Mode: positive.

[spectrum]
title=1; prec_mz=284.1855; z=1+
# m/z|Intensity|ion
225.112|1000|C12H17O4+ (C3H9N lost)
85.028|187|C4H5O2+
123.080|167|C8H11O+
95.085|132|C7H11+
141.091|49|C8H13O2+
193.199|34|
143.021|34|
193.118|33|
193.157|33|
173.055|31|
Interpretation: The ion is C15H26NO4+. Confidence 0.98. RT 5.8 min.

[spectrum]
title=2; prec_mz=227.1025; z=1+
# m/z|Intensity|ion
209.092|1000|C10H13N2O3+ (H2O lost)
116.070|534|C5H10NO2+
181.097|285|C9H13N2O2+ (CH2O2 lost)
70.065|68|C4H8N+
143.025|60|
Interpretation: C10H15N2O4+; most likely C10H14N2O4 as [M+H]+. No structure assigned. Likely class: Carboxylic acids and derivatives. Confidence 0.99. RT 2.3 min.

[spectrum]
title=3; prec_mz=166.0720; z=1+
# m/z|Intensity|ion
149.045|1000|C6H5N4O+ (NH3 lost)
143.028|104|
70.921|44|
51.902|43|
132.126|41|
130.860|40|
60.021|36|
Interpretation: C6H8N5O+; most likely C6H7N5O as [M+H]+. No structure assigned. Confidence 0.99. RT 1.9 min.
Candidates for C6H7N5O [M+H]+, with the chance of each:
- 0.14 9-Methylguanine, Cn1cnc2c(O)nc(N)nc21
- 0.04 1-Methylguanine, Cn1c(N)nc2nc[nH]c2c1=O
- 0.03 O6-MeG, COc1nc(N)nc2nc[nH]c12
- 0.79 none of these

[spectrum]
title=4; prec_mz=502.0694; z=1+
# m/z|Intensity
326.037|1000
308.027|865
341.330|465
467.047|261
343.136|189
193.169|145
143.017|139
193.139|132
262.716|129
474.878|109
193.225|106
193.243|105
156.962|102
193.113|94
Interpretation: No confident match or formula. RT 3.9 min.

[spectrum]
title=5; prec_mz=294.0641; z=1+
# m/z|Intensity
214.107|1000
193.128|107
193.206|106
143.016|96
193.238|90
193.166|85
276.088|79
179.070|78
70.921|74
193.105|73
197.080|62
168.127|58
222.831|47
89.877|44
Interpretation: No confident match or formula. RT 4.6 min.

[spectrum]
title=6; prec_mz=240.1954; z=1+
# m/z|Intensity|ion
222.185|1000|C14H24NO+ (H2O lost)
111.080|318|C7H11O+
212.128|195|
130.050|141|
193.193|126|
193.217|107|
193.240|99|
143.014|91|
193.140|84|
193.158|72|C13H21O+ (CH5NO lost)
168.128|67|
70.921|66|
193.116|65|
194.119|52|
Interpretation: The ion is C14H26NO2+. Confidence 0.96. RT 5.7 min.

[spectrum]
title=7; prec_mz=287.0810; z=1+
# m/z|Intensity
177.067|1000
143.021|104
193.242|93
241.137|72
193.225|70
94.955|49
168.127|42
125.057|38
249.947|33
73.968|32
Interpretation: Not annotated. RT 3.5 min.

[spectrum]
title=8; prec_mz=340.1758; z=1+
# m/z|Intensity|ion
179.070|1000|C10H11O3+
137.059|735|C8H9O2+
281.102|611|C14H17O6+ (C3H9N lost)
Interpretation: The ion is C17H26NO6+. Confidence 1.00. RT 4.8 min.

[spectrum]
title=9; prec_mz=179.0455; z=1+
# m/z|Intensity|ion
151.050|1000|C7H7N2O2+ (CO lost)
108.044|60|C6H6NO+ (C2HNO2 lost)
136.039|57|C7H6NO2+ (HNCO lost)
80.049|56|C5H6N+ (C3HNO3 lost)
143.024|48|
Interpretation: The ion is C8H7N2O3+. Confidence 0.99. RT 1.3 min.
Candidates, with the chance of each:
- 0.15 4-(2,4-dioxo-1H-pyrimidin-5-yl)but-3-enoic acid, O=C(O)CC=Cc1c[nH]c(=O)[nH]c1=O as [M+H-H2O]+
- 0.04 3-(2,4-dioxo-1H-pyrimidin-5-yl)-2-methylprop-2-enoic acid, CC(=Cc1c[nH]c(=O)[nH]c1=O)C(=O)O as [M+H-H2O]+
- 0.03 5-(2-furanylmethylidene)imidazolidine-2,4-dione, O=C1NC(=O)C(=Cc2ccco2)N1 as [M+H]+
- 0.78 none of these

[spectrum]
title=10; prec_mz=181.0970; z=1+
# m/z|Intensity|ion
125.071|1000|C6H9N2O+ (C3H4O lost)
153.102|541|C8H13N2O+ (CO lost)
149.023|201|
153.054|84|
70.065|45|C4H8N+
84.044|34|
Interpretation: The ion is C9H13N2O2+. Confidence 0.99. RT 2.1 min.

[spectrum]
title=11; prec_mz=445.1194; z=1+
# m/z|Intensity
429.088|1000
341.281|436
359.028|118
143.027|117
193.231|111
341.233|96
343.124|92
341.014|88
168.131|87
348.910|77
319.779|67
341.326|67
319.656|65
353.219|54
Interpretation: Unknown. RT 2.3 min.

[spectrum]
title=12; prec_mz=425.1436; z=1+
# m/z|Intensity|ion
407.133|1000|C20H23O9+ (H2O lost)
249.112|446|C14H17O4+
231.101|357|C14H15O3+
341.342|192|
267.123|181|C14H19O5+
207.101|114|C12H15O3+
203.106|103|C13H15O2+
389.122|97|C20H21O8+ (2 H2O lost)
221.117|82|C13H17O3+
193.245|72|
262.722|72|
369.080|67|C16H17O10+ (C4H8 lost)
193.068|64|
343.145|61|
Interpretation: The ion is C20H25O10+. Confidence 1.00. RT 6.3 min.

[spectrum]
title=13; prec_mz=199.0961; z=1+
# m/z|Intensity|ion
181.085|1000|C10H13O3+ (H2O lost)
153.091|555|C9H13O2+ (CH2O2 lost)
199.096|272|C10H15O4+ precursor
135.080|146|C9H11O+ (CH2O2 + H2O lost)
93.069|65|C7H9+
163.075|50|C10H11O2+ (2 H2O lost)
181.123|45|
125.095|45|C8H13O+ (C2H2O3 lost)
193.171|42|
155.070|35|
193.230|34|
143.026|33|
193.134|33|
Interpretation: C10H15O4+; most likely C10H14O4 as [M+H]+. No structure assigned. Confidence 0.88. RT 5.8 min.

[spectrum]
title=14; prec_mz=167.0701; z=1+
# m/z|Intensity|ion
121.064|1000|C8H9O+ (CH2O2 lost)
149.096|310|
149.023|196|
139.112|162|
107.085|157|
107.049|132|C7H7O+ (C2H4O2 lost)
70.921|104|
120.111|97|
121.101|79|
51.895|77|
142.939|76|
69.096|62|
142.926|60|
51.901|58|
Interpretation: C9H11O3+; most likely C9H10O3 as [M+H]+. No structure assigned. Confidence 0.95. RT 6.1 min.
Candidates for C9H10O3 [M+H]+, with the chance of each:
- 0.09 Mandelic Acid, Methyl Ester, COC(=O)C(O)c1ccccc1
- 0.04 (2-Methylphenoxy)acetic acid, Cc1ccccc1OCC(=O)O
- 0.87 none of these

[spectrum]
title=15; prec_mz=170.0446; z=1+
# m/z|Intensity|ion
114.054|1000|C5H8NO2+ (C2O2 lost)
84.044|604|C4H6NO+ (C3H2O3 lost)
124.039|585|C6H6NO2+ (CH2O2 lost)
68.049|227|C4H6N+
96.044|90|C5H6NO+ (C2H2O3 lost)
143.036|54|
142.049|36|
Interpretation: The ion is C7H8NO4+. Confidence 0.98. RT 5.3 min.

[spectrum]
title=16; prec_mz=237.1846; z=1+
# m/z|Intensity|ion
219.174|1000|C15H23O+ (H2O lost)
95.085|660|C7H11+
109.101|581|C8H13+
121.101|453|C9H13+
177.163|413|C13H21+ (C2H4O2 lost)
219.138|371|
201.163|347|C15H21+ (2 H2O lost)
137.132|322|C10H17+
181.121|275|C11H17O2+ (C4H8 lost)
123.117|267|C9H15+
191.179|211|C14H23+ (CH2O2 lost)
193.121|182|C12H17O2+ (C3H8 lost)
143.025|175|
163.111|174|C11H15O+ (C4H10O lost)
Interpretation: The ion is C15H25O2+. Likely class: Prenol lipids. Confidence 1.00. RT 6.6 min.

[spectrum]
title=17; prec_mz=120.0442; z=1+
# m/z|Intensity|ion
92.049|1000|C6H6N+ (CO lost)
70.921|65|
105.863|47|
66.032|45|
75.991|45|
60.929|42|
Interpretation: C7H6NO+; most likely C7H5NO as [M+H]+. No structure assigned. Confidence 0.99. RT 3.4 min.
Candidates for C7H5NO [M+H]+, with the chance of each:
- 0.30 2-Hydroxybenzonitrile, N#Cc1ccccc1O
- 0.05 Anthranil, c1ccc2nocc2c1
- 0.03 4-Hydroxybenzonitrile, N#Cc1ccc(O)cc1
- 0.62 none of these

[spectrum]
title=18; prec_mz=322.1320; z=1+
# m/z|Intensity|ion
305.105|1000|C13H21O6S+ (NH3 lost)
215.073|789|C10H15O3S+
286.110|472|C13H20NO4S+ (2 H2O lost)
276.126|221|C12H22NO4S+ (CH2O2 lost)
259.100|193|C12H19O4S+ (CH5NO2 lost)
304.122|146|C13H22NO5S+ (H2O lost)
183.101|122|C10H15O3+
287.096|117|
193.080|93|
143.016|92|C6H7O2S+
193.101|90|
193.155|82|
193.248|80|
193.183|78|
Interpretation: C13H24NO6S+; most likely C13H23NO6S as [M+H]+. No structure assigned. Likely class: Carboxylic acids and derivatives. Confidence 0.96. RT 5.1 min.

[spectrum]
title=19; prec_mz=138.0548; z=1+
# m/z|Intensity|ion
67.054|1000|C5H7+ (C2HNO2 lost)
95.049|304|C6H7O+ (HNCO lost)
110.060|128|C6H8NO+ (CO lost)
120.043|62|C7H6NO+ (H2O lost)
65.038|57|C5H5+ (C2H3NO2 lost)
92.049|43|C6H6N+ (CH2O2 lost)
51.900|41|
70.921|40|
111.130|32|
Interpretation: The ion is C7H8NO2+. Confidence 1.00. RT 4.4 min.

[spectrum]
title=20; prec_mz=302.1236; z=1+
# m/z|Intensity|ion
249.075|1000|C13H13O5+ (2 H2O + NH3 lost)
194.065|800|C6H12NO6+
231.065|179|C13H11O4+ (H9NO3 lost)
175.075|91|C11H11O2+
193.179|40|
193.210|38|
143.030|37|
133.064|33|
Interpretation: The ion is C13H20NO7+. Confidence 0.99. RT 5.5 min.

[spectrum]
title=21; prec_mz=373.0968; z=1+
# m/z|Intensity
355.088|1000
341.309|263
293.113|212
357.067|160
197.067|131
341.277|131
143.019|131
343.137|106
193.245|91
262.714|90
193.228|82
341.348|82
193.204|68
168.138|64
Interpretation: Not annotated. RT 3.0 min.

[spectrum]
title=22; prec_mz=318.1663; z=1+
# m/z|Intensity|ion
187.071|1000|C7H11N2O4+
300.155|679|C13H22N3O5+ (H2O lost)
159.076|666|C6H11N2O3+
282.145|120|C13H20N3O4+ (2 H2O lost)
132.101|96|C6H14NO2+
255.133|94|C12H19N2O4+ (CH5NO2 lost)
272.160|68|C12H22N3O4+ (CH2O2 lost)
243.132|58|C11H19N2O4+ (C2H5NO2 lost)
193.230|56|
262.707|51|
254.149|48|C12H20N3O3+ (CH2O2 + H2O lost)
215.138|45|C10H19N2O3+
193.153|44|C8H21N2O3+
193.134|42|C11H17N2O+
Interpretation: C13H24N3O6+; most likely C13H23N3O6 as [M+H]+. No structure assigned. Confidence 0.97. RT 4.0 min.

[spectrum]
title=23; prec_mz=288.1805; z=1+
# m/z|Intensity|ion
229.107|1000|C11H17O5+ (C3H9N lost)
85.064|504|C5H9O+
145.086|276|C7H13O3+
127.075|212|C7H11O2+
143.017|54|
85.028|51|C4H5O2+
193.240|45|
193.108|42|C8H17O5+ (C6H9N lost)
270.132|40|
178.071|40|
193.159|36|
193.187|33|
Interpretation: The ion is C14H26NO5+. Confidence 1.00. RT 4.2 min.

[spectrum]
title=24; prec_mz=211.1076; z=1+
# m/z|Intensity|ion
165.066|1000|C8H9N2O2+ (C2H6O lost)
70.065|268|C4H8N+
86.060|145|C4H8NO+
Interpretation: C10H15N2O3+; most likely C10H14N2O3 as [M+H]+. No structure assigned. Likely class: Carboxylic acids and derivatives. Confidence 0.92. RT 2.0 min.
Candidates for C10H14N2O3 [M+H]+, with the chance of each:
- 0.37 Cyclic-Pro-hyp, O=C1C2CC(O)CN2C(=O)C2CCCN12
- 0.05 C=CCC1C(=O)N2CCCC2C(=O)N1O
- 0.58 none of these

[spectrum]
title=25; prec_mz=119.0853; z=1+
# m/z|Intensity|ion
91.054|1000|C7H7+ (C2H4 lost)
94.956|80|
51.894|62|
79.001|57|
82.998|55|
85.872|54|
51.906|54|
85.035|44|
85.038|43|
Interpretation: The ion is C9H11+. Confidence 0.97. RT 5.6 min.

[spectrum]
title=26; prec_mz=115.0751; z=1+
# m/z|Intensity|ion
69.069|1000|C5H9+ (CH2O2 lost)
97.064|242|C6H9O+ (H2O lost)
73.028|133|C3H5O2+ (C3H6 lost)
73.064|118|C4H9O+ (C2H2O lost)
65.025|35|
64.936|35|
Interpretation: C6H11O2+; most likely C6H10O2 as [M+H]+. No structure assigned. Likely class: Lactones. Confidence 0.93. RT 4.6 min.
Candidates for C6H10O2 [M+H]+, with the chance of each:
- 0.38 Caprolactone, O=C1CCCCCO1
- 0.07 5-Hexanolide, CC1CCCC(=O)O1
- 0.05 Gamma-Caprolactone, CCC1CCC(=O)O1
- 0.50 none of these

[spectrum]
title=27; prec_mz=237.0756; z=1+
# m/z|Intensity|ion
85.028|1000|C4H5O2+
191.070|652|C11H11O3+ (CH2O2 lost)
107.049|402|C7H7O+
163.075|336|C10H11O2+ (C2H2O3 lost)
195.065|200|C10H11O4+ (C2H2O lost)
145.065|170|C10H9O+ (C2H4O4 lost)
193.209|138|
193.131|110|
70.921|103|
193.150|101|
219.066|95|
143.023|81|
173.075|73|
193.248|65|
Interpretation: C12H13O5+; most likely C12H12O5 as [M+H]+. No structure assigned. Confidence 0.97. RT 3.8 min.
Candidates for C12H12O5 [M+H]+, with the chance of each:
- 0.27 Radicinin, CC=Cc1cc2c(c(=O)o1)C(=O)C(O)C(C)O2
- 0.05 BSM3, CC1(O)CC(=O)c2c(CC(=O)O)cccc2O1
- 0.68 none of these

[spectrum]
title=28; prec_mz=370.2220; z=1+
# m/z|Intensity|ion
191.106|1000|C12H15O2+
147.116|556|C11H15+
293.138|477|C16H21O5+ (C3H11NO lost)
265.143|475|C15H21O4+
341.320|306|
145.101|275|C11H13+
163.111|220|C11H15O+
209.117|164|C12H17O3+
193.145|146|C12H19NO+•
275.128|124|C16H19O4+ (C3H13NO2 lost)
143.017|123|
343.135|104|
173.095|103|C12H13O+
262.714|101|
Interpretation: The ion is C19H32NO6+. Confidence 0.96. RT 6.3 min.

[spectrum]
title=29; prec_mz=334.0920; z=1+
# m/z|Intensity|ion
130.065|1000|C9H8N+
306.097|578|C15H16NO6+ (CO lost)
200.070|522|C12H10NO2+
288.086|513|C15H14NO5+ (CH2O2 lost)
242.080|472|C14H12NO3+ (C2H4O4 lost)
316.079|203|
193.168|180|
143.019|176|C2H7O7+
193.215|170|
193.242|165|
262.707|160|
193.115|145|
193.134|121|
270.073|104|C12H14O7+•
Interpretation: The ion is C16H16NO7+. Confidence 0.99. RT 5.5 min.

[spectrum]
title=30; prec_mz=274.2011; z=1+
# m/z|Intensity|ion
238.180|1000|C14H24NO2+ (2 H2O lost)
256.190|862|C14H26NO3+ (H2O lost)
193.109|86|
262.709|83|
215.119|83|
193.169|79|
193.186|79|
143.025|75|
193.056|72|
193.230|68|
193.209|55|
193.072|52|
168.131|50|
193.136|46|
Interpretation: The ion is C14H28NO4+. Confidence 0.99. RT 6.0 min.

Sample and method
Organism or sample type: Homo sapiens
MS platform: LTQ Orbitrap
Study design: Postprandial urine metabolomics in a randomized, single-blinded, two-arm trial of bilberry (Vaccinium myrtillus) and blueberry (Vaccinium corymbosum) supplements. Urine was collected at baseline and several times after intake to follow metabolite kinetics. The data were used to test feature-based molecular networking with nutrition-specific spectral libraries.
Sample metadata: material: urine; time: 0 min; method: positive ionization, DDA, LTQ Orbitrap; treatment: blueberry (Vaccinium corymbosum) supplement
Data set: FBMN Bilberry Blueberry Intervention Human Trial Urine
